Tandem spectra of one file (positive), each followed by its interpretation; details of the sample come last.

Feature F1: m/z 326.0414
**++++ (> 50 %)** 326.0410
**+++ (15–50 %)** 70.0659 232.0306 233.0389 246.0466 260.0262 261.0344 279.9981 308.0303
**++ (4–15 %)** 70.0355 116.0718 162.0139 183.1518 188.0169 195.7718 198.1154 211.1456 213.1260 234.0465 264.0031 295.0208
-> Level 4: C16H8FN3O2S | [M+H]+. Eluted at 197 s.

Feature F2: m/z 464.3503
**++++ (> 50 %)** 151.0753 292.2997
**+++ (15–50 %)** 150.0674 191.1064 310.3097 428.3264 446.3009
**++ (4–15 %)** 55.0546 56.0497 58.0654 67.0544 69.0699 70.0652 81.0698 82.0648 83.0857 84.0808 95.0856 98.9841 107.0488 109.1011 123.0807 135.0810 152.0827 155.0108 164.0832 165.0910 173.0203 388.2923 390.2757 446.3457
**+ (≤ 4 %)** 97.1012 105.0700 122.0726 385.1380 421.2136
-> The ion is C24H51NO5P+. Another ion of the same compound would help confirm this. (p = 0.90). Eluted at 478 s.
Peak formulas, by exact mass: m/z 390.2757 C20H41NO4P+ loss of C4H10O; m/z 310.3097 C20H40NO+; m/z 292.2997 C20H38N+; m/z 191.1064 C12H15O2+; m/z 165.0910 C10H13O2+; m/z 155.0108 C3H8O5P+; m/z 151.0753 C9H11O2+; m/z 135.0810 C9H11O+; m/z 123.0807 C8H11O+; m/z 109.1011 C8H13+; m/z 107.0488 C7H7O+; m/z 98.9841 H4O4P+; m/z 95.0856 C7H11+; m/z 84.0808 C5H10N+; m/z 83.0857 C6H11+; m/z 82.0648 C5H8N+; m/z 81.0698 C6H9+; m/z 70.0652 C4H8N+; m/z 69.0699 C5H9+; m/z 67.0544 C5H7+; m/z 58.0654 C3H8N+; m/z 56.0497 C3H6N+; m/z 55.0546 C4H7+

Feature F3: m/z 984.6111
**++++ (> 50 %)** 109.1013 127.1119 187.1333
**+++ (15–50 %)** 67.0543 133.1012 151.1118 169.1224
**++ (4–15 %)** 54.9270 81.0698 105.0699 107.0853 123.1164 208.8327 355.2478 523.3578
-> Likely formula C48H86O19 ([M+NH4]+, ion C48H90NO19+). Likely class: Fatty Acyls. (p = 0.97). Eluted at 484 s.
Peak formulas, by exact mass: m/z 355.2478 C20H35O5+; m/z 187.1333 C10H19O3+; m/z 169.1224 C10H17O2+; m/z 151.1118 C10H15O+; m/z 133.1012 C10H13+; m/z 127.1119 C8H15O+; m/z 123.1164 C9H15+; m/z 109.1013 C8H13+; m/z 107.0853 C8H11+; m/z 105.0699 C8H9+; m/z 81.0698 C6H9+; m/z 67.0543 C5H7+
Structure candidates for C48H86O19 [M+NH4]+, most likely first: Halymecin B, CCCCCC(O)CC(CC(=O)OC(CCCCC)CC(O)CC(=O)OC(CCCCC)CC(CC(=O)OC(CCCCC)CC(O)CC(=O)O)OC(C)=O)OC1OC(CO)C(O)C(O)C1O 0.17; CCCCCC(CC(CC(=O)OC(CCCCC)CC(O)CC(=O)OC(CCCCC)CC(O)CC(=O)OC(CCCCC)CC(O)CC(=O)O)OC1OC(CO)C(O)C(O)C1O)OC(C)=O (in silico) 0.05; not listed 0.78

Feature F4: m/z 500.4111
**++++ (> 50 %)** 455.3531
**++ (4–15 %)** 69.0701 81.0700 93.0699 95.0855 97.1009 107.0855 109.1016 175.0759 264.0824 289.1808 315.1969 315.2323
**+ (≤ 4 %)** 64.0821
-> The ion is best explained as C32H54NO3+. Eluted at 513 s.
Peak formulas, by exact mass: m/z 455.3531 C30H47O3+ loss of C2H7N; m/z 315.2323 C21H31O2+; m/z 315.1969 C20H27O3+; m/z 289.1808 C18H25O3+; m/z 175.0759 C11H11O2+; m/z 109.1016 C8H13+; m/z 107.0855 C8H11+; m/z 97.1009 C7H13+; m/z 95.0855 C7H11+; m/z 93.0699 C7H9+; m/z 81.0700 C6H9+; m/z 69.0701 C5H9+

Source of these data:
Sample origin: Mus musculus
Instrument: Q Exactive
Study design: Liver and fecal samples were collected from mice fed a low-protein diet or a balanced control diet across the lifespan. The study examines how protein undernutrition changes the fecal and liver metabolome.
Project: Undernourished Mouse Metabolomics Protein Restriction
